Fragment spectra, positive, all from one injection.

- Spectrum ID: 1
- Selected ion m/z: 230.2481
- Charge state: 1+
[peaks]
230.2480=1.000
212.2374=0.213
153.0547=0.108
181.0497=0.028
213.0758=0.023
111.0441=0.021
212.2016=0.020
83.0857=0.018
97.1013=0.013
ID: C14H32NO+; most likely C14H31NO as [M+H]+. No structure assigned. Retention time: 6.3 min.
Peak assignments: m/z 83.0857 C6H11+ | m/z 97.1013 C7H13+ | m/z 212.2374 C14H30N+ (H2O lost) | m/z 230.2480 precursor

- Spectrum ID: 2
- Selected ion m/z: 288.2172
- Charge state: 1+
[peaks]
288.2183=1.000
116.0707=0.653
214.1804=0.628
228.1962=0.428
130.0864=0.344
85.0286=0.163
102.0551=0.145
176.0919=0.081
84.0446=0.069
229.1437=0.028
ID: Composition C15H30NO4+; not identified further. Retention time: 6.4 min.
Peak assignments: m/z 84.0446 C4H6NO+ | m/z 85.0286 C4H5O2+ | m/z 102.0551 C4H8NO2+ | m/z 116.0707 C5H10NO2+ | m/z 130.0864 C6H12NO2+ | m/z 176.0919 C7H14NO4+ | m/z 214.1804 C12H24NO2+ (C3H6O2 lost) | m/z 228.1962 C13H26NO2+ (C2H4O2 lost) | m/z 229.1437 C12H21O4+ (C3H9N lost) | m/z 288.2183 precursor

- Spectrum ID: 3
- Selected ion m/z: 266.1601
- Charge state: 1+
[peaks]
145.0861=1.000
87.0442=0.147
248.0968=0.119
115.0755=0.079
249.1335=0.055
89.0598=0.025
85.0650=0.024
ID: C11H24NO6+; most likely C11H20O6 as [M+NH4]+. No structure assigned. Retention time: 6.4 min.
Peak assignments: m/z 87.0442 C4H7O2+ | m/z 115.0755 C6H11O2+ | m/z 145.0861 C7H13O3+ | m/z 249.1335 C11H21O6+ (NH3 lost)

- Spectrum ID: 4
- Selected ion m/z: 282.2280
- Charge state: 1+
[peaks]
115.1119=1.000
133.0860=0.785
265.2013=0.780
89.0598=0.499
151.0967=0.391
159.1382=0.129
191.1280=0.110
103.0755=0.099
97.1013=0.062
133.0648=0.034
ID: C13H32NO5+; most likely C13H28O5 as [M+NH4]+. No structure assigned. Retention time: 6.4 min.
Peak assignments: m/z 89.0598 C4H9O2+ | m/z 97.1013 C7H13+ | m/z 103.0755 C5H11O2+ | m/z 115.1119 C7H15O+ | m/z 151.0967 C6H15O4+ | m/z 265.2013 C13H29O5+ (NH3 lost)

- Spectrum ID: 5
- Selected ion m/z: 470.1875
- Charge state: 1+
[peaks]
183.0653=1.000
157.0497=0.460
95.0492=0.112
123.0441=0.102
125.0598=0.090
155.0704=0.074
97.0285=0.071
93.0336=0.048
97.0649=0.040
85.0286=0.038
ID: C18H32NO13+; most likely C18H28O13 as [M+NH4]+. No structure assigned. Retention time: 6.4 min.
Peak assignments: m/z 93.0336 C6H5O+ | m/z 95.0492 C6H7O+ | m/z 97.0285 C5H5O2+ | m/z 97.0649 C6H9O+ | m/z 123.0441 C7H7O2+ | m/z 125.0598 C7H9O2+ | m/z 155.0704 C8H11O3+ | m/z 157.0497 C7H9O4+ | m/z 183.0653 C9H11O4+

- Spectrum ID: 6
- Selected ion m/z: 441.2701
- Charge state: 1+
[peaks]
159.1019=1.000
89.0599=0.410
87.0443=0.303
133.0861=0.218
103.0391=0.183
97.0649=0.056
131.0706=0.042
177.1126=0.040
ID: Ion formula probably C20H41O10+. Retention time: 6.5 min.
Peak assignments: m/z 87.0443 C4H7O2+ | m/z 89.0599 C4H9O2+ | m/z 97.0649 C6H9O+ | m/z 103.0391 C4H7O3+ | m/z 131.0706 C6H11O3+ | m/z 159.1019 C8H15O3+ | m/z 177.1126 C8H17O4+
Chance of each structure: decaethylene glycol, OCCOCCOCCOCCOCCOCCOCCOCCOCCOCCO as [M+H-H2O]+, p=0.30 | 1,4,7,10,13,16,19,22,25,28-decaoxacyclotriacontane, C1COCCOCCOCCOCCOCCOCCOCCOCCOCCO1 as [M+H]+, p=0.04 | something else, p=0.66

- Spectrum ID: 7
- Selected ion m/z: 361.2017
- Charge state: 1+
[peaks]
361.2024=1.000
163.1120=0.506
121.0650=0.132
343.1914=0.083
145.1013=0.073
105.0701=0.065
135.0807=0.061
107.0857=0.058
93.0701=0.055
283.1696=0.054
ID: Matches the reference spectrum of Cortisone. Formula C21H28O5, ion [M+H]+, structure CC12CCC(=O)C=C1CCC1C2C(=O)CC2(C)C1CCC2(O)C(=O)CO. Retention time: 6.6 min.
Peak assignments: m/z 93.0701 C7H9+ | m/z 105.0701 C8H9+ | m/z 107.0857 C8H11+ | m/z 121.0650 C8H9O+ | m/z 135.0807 C9H11O+ | m/z 145.1013 C11H13+ | m/z 163.1120 C11H15O+ | m/z 283.1696 C19H23O2+ (C2H6O3 lost) | m/z 343.1914 C21H27O4+ (H2O lost) | m/z 361.2024 precursor

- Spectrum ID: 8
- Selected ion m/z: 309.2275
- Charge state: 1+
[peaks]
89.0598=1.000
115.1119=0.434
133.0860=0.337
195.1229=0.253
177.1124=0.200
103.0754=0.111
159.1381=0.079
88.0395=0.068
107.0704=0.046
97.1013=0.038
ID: Level 3: related to the [M+H]+ ion of Tetraethyleneglycol monobutyl ether, CCCCOCCOCCOCCOCCO, with +C3H6O (+58.0419 Da). 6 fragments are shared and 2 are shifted. That gives C15H32O6 ([M+H]+). The formula is firmer than the structure. Retention time: 6.6 min.
Peak assignments: m/z 89.0598 C4H9O2+ | m/z 103.0754 C5H11O2+ | m/z 107.0704 C4H11O3+ | m/z 115.1119 C7H15O+ | m/z 159.1381 C9H19O2+ | m/z 177.1124 C8H17O4+ | m/z 195.1229 C8H19O5+

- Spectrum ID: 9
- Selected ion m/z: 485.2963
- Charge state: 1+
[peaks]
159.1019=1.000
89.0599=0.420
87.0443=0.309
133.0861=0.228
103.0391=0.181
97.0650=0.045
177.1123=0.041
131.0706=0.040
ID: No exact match. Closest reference: undecaethylene glycol, OCCOCCOCCOCCOCCOCCOCCOCCOCCOCCOCCO ([M+H]+ 503.3062), shifted by -18.0106 (-H2O). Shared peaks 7, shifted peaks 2. That gives C22H45O11+. Treat the relationship as a lead only. Retention time: 6.6 min.
Peak assignments: m/z 87.0443 C4H7O2+ | m/z 89.0599 C4H9O2+ | m/z 131.0706 C6H11O3+ | m/z 159.1019 C8H15O3+ | m/z 177.1123 C8H17O4+

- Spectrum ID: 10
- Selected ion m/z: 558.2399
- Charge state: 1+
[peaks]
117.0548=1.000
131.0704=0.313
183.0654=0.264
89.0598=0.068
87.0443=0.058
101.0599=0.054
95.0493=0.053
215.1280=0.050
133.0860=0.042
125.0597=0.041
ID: Ion C22H40NO15+; neutral C22H36O15, RDBE 5; structure open. Retention time: 6.7 min.
Peak assignments: m/z 87.0443 C4H7O2+ | m/z 89.0598 C4H9O2+ | m/z 95.0493 C6H7O+ | m/z 101.0599 C5H9O2+ | m/z 117.0548 C5H9O3+ | m/z 125.0597 C7H9O2+ | m/z 131.0704 C6H11O3+ | m/z 183.0654 C9H11O4+ | m/z 215.1280 C11H19O4+

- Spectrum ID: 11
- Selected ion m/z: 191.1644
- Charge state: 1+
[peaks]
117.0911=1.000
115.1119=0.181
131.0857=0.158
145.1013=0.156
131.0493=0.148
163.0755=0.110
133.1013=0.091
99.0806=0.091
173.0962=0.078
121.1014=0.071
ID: C10H23O3+; most likely C10H22O3 as [M+H]+. No structure assigned. Retention time: 6.7 min.
Peak assignments: m/z 99.0806 C6H11O+ (C4H12O2 lost) | m/z 115.1119 C7H15O+ (C3H8O2 lost) | m/z 117.0911 C6H13O2+ (C4H10O lost) | m/z 121.1014 C9H13+ (CH10O3 lost)

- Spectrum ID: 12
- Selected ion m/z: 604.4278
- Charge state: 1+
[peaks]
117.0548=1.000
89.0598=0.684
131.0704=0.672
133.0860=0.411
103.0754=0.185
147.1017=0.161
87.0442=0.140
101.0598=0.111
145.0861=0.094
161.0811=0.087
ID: C28H62NO12+; most likely C28H58O12 as [M+NH4]+. No structure assigned. Retention time: 6.7 min.
Peak assignments: m/z 87.0442 C4H7O2+ | m/z 89.0598 C4H9O2+ | m/z 101.0598 C5H9O2+ | m/z 103.0754 C5H11O2+ | m/z 117.0548 C5H9O3+ | m/z 131.0704 C6H11O3+ | m/z 145.0861 C7H13O3+ | m/z 147.1017 C7H15O3+ | m/z 161.0811 C7H13O4+

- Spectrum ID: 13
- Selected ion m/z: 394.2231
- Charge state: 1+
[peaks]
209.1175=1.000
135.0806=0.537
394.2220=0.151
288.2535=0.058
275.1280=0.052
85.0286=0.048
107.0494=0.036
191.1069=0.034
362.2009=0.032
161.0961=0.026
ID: Composition C21H32NO6+; not identified further. Retention time: 6.7 min.
Peak assignments: m/z 85.0286 C4H5O2+ | m/z 135.0806 C9H11O+ | m/z 209.1175 C12H17O3+ | m/z 275.1280 C16H19O4+ | m/z 394.2220 precursor

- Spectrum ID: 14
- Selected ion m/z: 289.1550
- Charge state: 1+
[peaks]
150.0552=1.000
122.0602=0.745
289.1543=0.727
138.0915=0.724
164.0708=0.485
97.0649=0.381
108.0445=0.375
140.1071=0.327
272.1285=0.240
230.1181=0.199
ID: Composition C16H21N2O3+; not identified further. Retention time: 6.7 min.
Peak assignments: m/z 97.0649 C6H9O+ | m/z 108.0445 C6H6NO+ | m/z 122.0602 C7H8NO+ | m/z 138.0915 C8H12NO+ | m/z 140.1071 C8H14NO+ | m/z 150.0552 C8H8NO2+ | m/z 164.0708 C9H10NO2+ | m/z 230.1181 C14H16NO2+ (C2H5NO lost) | m/z 272.1285 C16H18NO3+ (NH3 lost) | m/z 289.1543 precursor

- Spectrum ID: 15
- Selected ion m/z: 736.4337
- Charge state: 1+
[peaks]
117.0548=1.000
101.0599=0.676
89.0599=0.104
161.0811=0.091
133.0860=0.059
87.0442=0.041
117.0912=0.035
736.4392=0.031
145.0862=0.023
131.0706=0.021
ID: C32H66NO17+; most likely C32H62O17 as [M+NH4]+. No structure assigned. Retention time: 6.7 min.
Peak assignments: m/z 87.0442 C4H7O2+ | m/z 89.0599 C4H9O2+ | m/z 101.0599 C5H9O2+ | m/z 117.0548 C5H9O3+ | m/z 161.0811 C7H13O4+ | m/z 736.4392 precursor
Chance of each structure for C32H62O17 [M+NH4]+: CCOC(=O)CCOCCOCCOCCOCCOCCOCCOCCOCCOCCOCCOCCOCCOCC(=O)OC, p=0.18 | COC(=O)CCOCCOCCOCCOCCOCCOCCOCCOCCOCCOCCOCCOCCOCCC(=O)OC, p=0.16 | something else, p=0.66

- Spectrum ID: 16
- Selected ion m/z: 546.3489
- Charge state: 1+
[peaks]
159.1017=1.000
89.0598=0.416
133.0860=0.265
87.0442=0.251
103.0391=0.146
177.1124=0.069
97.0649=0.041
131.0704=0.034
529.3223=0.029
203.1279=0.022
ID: Level 3: related to the [M+NH4]+ ion of undecaethylene glycol, OCCOCCOCCOCCOCCOCCOCCOCCOCCOCCOCCO, with +C2H2 (+26.0157 Da). (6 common, 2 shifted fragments) Formula C24H48O12, [M+NH4]+. The link is tentative. Retention time: 6.7 min.
Peak assignments: m/z 87.0442 C4H7O2+ | m/z 89.0598 C4H9O2+ | m/z 131.0704 C6H11O3+ | m/z 159.1017 C8H15O3+ | m/z 177.1124 C8H17O4+ | m/z 203.1279 C10H19O4+ | m/z 529.3223 C24H49O12+ (NH3 lost)

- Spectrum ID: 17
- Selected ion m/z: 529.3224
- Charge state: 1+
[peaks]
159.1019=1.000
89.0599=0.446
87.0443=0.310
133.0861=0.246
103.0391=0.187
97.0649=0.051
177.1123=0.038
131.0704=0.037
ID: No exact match. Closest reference: undecaethylene glycol, OCCOCCOCCOCCOCCOCCOCCOCCOCCOCCOCCO ([M+H]+ 503.3062), shifted by +26.0157 (+C2H2). 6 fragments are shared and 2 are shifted. That gives C24H48O12 ([M+H]+). Likely change: C2H2 more (two carbons and a double bond). The formula is firmer than the structure. Retention time: 6.7 min.
Peak assignments: m/z 87.0443 C4H7O2+ | m/z 89.0599 C4H9O2+ | m/z 131.0704 C6H11O3+ | m/z 159.1019 C8H15O3+ | m/z 177.1123 C8H17O4+

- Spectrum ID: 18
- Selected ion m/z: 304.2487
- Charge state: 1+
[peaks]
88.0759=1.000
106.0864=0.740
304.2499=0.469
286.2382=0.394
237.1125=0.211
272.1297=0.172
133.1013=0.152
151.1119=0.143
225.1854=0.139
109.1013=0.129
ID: C16H34NO4+; most likely C16H33NO4 as [M+H]+. No structure assigned. Retention time: 6.8 min.
Peak assignments: m/z 88.0759 C4H10NO+ | m/z 106.0864 C4H12NO2+ | m/z 109.1013 C8H13+ | m/z 151.1119 C10H15O+ | m/z 225.1854 C14H25O2+ (C2H9NO2 lost) | m/z 286.2382 C16H32NO3+ (H2O lost) | m/z 304.2499 precursor
Chance of each structure for C16H33NO4 [M+H]+: O=C(CCCCCCCCCCCO)N(CCO)CCO (in silico), p=0.09 | O=C(CCCCCCCCCCCO)OCCNCCO (in silico), p=0.03 | something else, p=0.88

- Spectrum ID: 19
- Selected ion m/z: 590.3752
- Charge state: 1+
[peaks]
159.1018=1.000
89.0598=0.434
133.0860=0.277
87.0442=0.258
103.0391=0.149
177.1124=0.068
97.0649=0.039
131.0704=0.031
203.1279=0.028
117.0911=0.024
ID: C26H56NO13+; most likely C26H52O13 as [M+NH4]+. No structure assigned. Retention time: 6.8 min.
Peak assignments: m/z 87.0442 C4H7O2+ | m/z 89.0598 C4H9O2+ | m/z 103.0391 C4H7O3+ | m/z 159.1018 C8H15O3+ | m/z 177.1124 C8H17O4+
Chance of each structure for C26H52O13 [M+NH4]+: CCCCOC(=O)COCCOCCOCCOCCOCCOCCOCCOCCOCCOCCO (in silico), p=0.14 | something else, p=0.86

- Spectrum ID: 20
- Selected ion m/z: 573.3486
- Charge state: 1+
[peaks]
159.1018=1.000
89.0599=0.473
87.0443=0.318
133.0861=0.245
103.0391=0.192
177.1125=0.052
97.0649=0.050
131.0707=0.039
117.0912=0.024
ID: Composition C26H53O13+; not identified further. Retention time: 6.8 min.
Peak assignments: m/z 87.0443 C4H7O2+ | m/z 89.0599 C4H9O2+ | m/z 97.0649 C6H9O+ | m/z 103.0391 C4H7O3+ | m/z 159.1018 C8H15O3+ | m/z 177.1125 C8H17O4+

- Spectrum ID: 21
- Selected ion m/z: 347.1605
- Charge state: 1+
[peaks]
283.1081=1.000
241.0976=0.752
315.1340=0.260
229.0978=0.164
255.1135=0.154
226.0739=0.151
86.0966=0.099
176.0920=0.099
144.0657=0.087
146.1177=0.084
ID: C18H23N2O5+; most likely C18H22N2O5 as [M+H]+. No structure assigned. Retention time: 6.9 min.
Peak assignments: m/z 86.0966 C5H12N+ | m/z 144.0657 C6H10NO3+ | m/z 146.1177 C7H16NO2+ | m/z 176.0920 C7H14NO4+ | m/z 226.0739 C13H10N2O2+• | m/z 229.0978 C13H13N2O2+ | m/z 241.0976 C14H13N2O2+ | m/z 255.1135 C15H15N2O2+ (C3H8O3 lost) | m/z 283.1081 C16H15N2O3+ (C2H8O2 lost) | m/z 315.1340 C17H19N2O4+ (CH4O lost)

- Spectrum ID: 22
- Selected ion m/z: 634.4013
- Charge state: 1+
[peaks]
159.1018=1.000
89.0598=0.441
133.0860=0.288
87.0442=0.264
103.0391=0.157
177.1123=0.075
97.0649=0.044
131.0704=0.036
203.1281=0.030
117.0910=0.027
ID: C28H60NO14+; most likely C28H56O14 as [M+NH4]+. No structure assigned. Retention time: 6.9 min.
Peak assignments: m/z 87.0442 C4H7O2+ | m/z 89.0598 C4H9O2+ | m/z 97.0649 C6H9O+ | m/z 103.0391 C4H7O3+ | m/z 159.1018 C8H15O3+ | m/z 177.1123 C8H17O4+
Chance of each structure for C28H56O14 [M+NH4]+: CCCCOC(=O)COCCOCCOCCOCCOCCOCCOCCOCCOCCOCCOCCO (in silico), p=0.14 | CC(C)(C)OC(=O)COCCOCCOCCOCCOCCOCCOCCOCCOCCOCCOCCO, p=0.04 | something else, p=0.82

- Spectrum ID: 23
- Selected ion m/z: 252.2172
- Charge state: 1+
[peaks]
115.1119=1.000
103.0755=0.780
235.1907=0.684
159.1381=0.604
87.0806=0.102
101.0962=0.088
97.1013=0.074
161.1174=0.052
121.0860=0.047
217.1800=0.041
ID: C12H30NO4+; most likely C12H26O4 as [M+NH4]+. No structure assigned. Retention time: 6.9 min.
Peak assignments: m/z 87.0806 C5H11O+ | m/z 97.1013 C7H13+ | m/z 101.0962 C6H13O+ | m/z 103.0755 C5H11O2+ | m/z 115.1119 C7H15O+ | m/z 121.0860 C5H13O3+ | m/z 159.1381 C9H19O2+ (C3H11NO2 lost) | m/z 217.1800 C12H25O3+ (H2O + NH3 lost) | m/z 235.1907 C12H27O4+ (NH3 lost)

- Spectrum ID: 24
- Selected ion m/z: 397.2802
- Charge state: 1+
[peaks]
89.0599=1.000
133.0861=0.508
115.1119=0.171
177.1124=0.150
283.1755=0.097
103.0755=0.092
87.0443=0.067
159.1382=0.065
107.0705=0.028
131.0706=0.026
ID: C19H41O8+; most likely C19H40O8 as [M+H]+. No structure assigned. Class: Organooxygen compounds. Retention time: 6.9 min.
Peak assignments: m/z 87.0443 C4H7O2+ | m/z 89.0599 C4H9O2+ | m/z 103.0755 C5H11O2+ | m/z 115.1119 C7H15O+ | m/z 159.1382 C9H19O2+ | m/z 177.1124 C8H17O4+ | m/z 283.1755 C12H27O7+
Chance of each structure for C19H40O8 [M+H]+: CCCCCOCCOCCOCCOCCOCCOCCOCCO, p=0.19 | CC(C)CCOCCOCCOCCOCCOCCOCCOCCO, p=0.08 | CCC(C)COCCOCCOCCOCCOCCOCCOCCO, p=0.06 | CCCCOCC(C)OCCOCCOCCOCCOCCOCCO (in silico), p=0.03 | something else, p=0.64

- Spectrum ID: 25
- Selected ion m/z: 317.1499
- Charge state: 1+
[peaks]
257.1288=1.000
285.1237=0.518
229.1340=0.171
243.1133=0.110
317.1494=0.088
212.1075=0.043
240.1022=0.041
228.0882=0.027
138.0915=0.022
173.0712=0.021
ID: Composition C17H21N2O4+; not identified further. Retention time: 7.0 min.
Peak assignments: m/z 212.1075 C14H14NO+ | m/z 229.1340 C14H17N2O+ (C3H4O3 lost) | m/z 240.1022 C15H14NO2+ (C2H7NO2 lost) | m/z 243.1133 C14H15N2O2+ (C3H6O2 lost) | m/z 257.1288 C15H17N2O2+ (C2H4O2 lost) | m/z 285.1237 C16H17N2O3+ (CH4O lost) | m/z 317.1494 precursor

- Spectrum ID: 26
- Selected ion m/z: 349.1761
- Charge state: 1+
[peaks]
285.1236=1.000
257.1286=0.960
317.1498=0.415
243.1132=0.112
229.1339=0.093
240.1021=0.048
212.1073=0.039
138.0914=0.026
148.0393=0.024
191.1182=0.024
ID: C18H25N2O5+; most likely C18H24N2O5 as [M+H]+. No structure assigned. Retention time: 7.0 min.
Peak assignments: m/z 229.1339 C14H17N2O+ | m/z 240.1021 C15H14NO2+ | m/z 243.1132 C14H15N2O2+ | m/z 257.1286 C15H17N2O2+ (C3H8O3 lost) | m/z 285.1236 C16H17N2O3+ (C2H8O2 lost) | m/z 317.1498 C17H21N2O4+ (CH4O lost)

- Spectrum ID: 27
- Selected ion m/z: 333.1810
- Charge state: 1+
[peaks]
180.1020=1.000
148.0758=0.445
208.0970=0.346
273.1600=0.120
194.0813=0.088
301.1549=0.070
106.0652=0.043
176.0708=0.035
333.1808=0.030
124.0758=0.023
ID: C18H25N2O4+; most likely C18H24N2O4 as [M+H]+. No structure assigned. Retention time: 7.0 min.
Peak assignments: m/z 106.0652 C7H8N+ | m/z 148.0758 C9H10NO+ | m/z 180.1020 C10H14NO2+ | m/z 194.0813 C10H12NO3+ | m/z 208.0970 C11H14NO3+ | m/z 273.1600 C16H21N2O2+ (C2H4O2 lost) | m/z 301.1549 C17H21N2O3+ (CH4O lost) | m/z 333.1808 precursor

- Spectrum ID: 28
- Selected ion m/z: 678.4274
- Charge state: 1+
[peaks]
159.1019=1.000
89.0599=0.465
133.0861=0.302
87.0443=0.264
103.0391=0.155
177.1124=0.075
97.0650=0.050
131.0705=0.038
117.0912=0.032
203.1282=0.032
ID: C30H64NO15+; most likely C30H60O15 as [M+NH4]+. No structure assigned. Retention time: 7.0 min.
Peak assignments: m/z 87.0443 C4H7O2+ | m/z 89.0599 C4H9O2+ | m/z 97.0650 C6H9O+ | m/z 103.0391 C4H7O3+ | m/z 159.1019 C8H15O3+ | m/z 177.1124 C8H17O4+

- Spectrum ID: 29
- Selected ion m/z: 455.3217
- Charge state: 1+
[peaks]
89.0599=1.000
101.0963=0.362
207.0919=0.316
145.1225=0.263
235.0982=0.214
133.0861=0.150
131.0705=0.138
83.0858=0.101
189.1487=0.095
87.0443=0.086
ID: Composition C22H47O9+; not identified further. Class: Organooxygen compounds. Retention time: 7.4 min.
Peak assignments: m/z 83.0858 C6H11+ | m/z 87.0443 C4H7O2+ | m/z 89.0599 C4H9O2+ | m/z 101.0963 C6H13O+ | m/z 131.0705 C6H11O3+ | m/z 145.1225 C8H17O2+ | m/z 189.1487 C10H21O3+

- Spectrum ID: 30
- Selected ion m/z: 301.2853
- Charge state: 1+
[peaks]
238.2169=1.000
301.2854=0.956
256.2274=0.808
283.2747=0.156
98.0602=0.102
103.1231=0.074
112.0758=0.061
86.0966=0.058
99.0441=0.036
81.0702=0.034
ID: C17H37N2O2+; most likely C17H36N2O2 as [M+H]+. No structure assigned. Retention time: 7.4 min.
Peak assignments: m/z 86.0966 C5H12N+ | m/z 98.0602 C5H8NO+ | m/z 103.1231 C5H15N2+ | m/z 112.0758 C6H10NO+ | m/z 238.2169 C15H28NO+ (C2H9NO lost) | m/z 256.2274 C15H30NO2+ (C2H7N lost) | m/z 283.2747 C17H35N2O+ (H2O lost) | m/z 301.2854 precursor

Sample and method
Source given for the study: environmental samples
MS platform: Q Exactive
Material: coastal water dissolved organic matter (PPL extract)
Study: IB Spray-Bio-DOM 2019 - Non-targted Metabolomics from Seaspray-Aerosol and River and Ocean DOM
